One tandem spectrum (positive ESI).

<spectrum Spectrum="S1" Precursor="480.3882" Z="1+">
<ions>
<pt peak_mz="87.0432" I="5" label="C4H7O2+"/>
<pt peak_mz="89.0595" I="17"/>
<pt peak_mz="95.0845" I="10" label="C7H11+"/>
<pt peak_mz="117.0541" I="100" label="C5H9O3+"/>
<pt peak_mz="133.0851" I="18"/>
<pt peak_mz="155.1697" I="5"/>
<pt peak_mz="161.0798" I="9" label="C7H13O4+"/>
<pt peak_mz="227.1991" I="18" label="C14H27O2+"/>
<pt peak_mz="256.0733" I="5"/>
<pt peak_mz="302.0795" I="7"/>
</ions>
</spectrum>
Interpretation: Ion C25H54NO7+, likely [M+NH4]+ of C25H50O7; structure open. Likely class: Carboxylic acids and derivatives. Eluted at 1213 s.
Ranked candidates for C25H50O7 [M+NH4]+: 0.11 CCCCCCCCCCCCCCOCCOCCOCCOCCOCC(=O)OC (in silico); 0.89 something else

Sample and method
Source given for the study: environmental samples
Mass spectrometer: Q Exactive
Preparation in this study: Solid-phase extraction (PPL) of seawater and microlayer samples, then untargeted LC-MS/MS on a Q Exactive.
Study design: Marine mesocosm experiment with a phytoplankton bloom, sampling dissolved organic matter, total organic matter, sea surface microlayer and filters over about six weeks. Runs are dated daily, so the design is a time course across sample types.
Material: filter
Setting: seaspray mesocosm
Extract: solid-phase extraction (PPL)
Data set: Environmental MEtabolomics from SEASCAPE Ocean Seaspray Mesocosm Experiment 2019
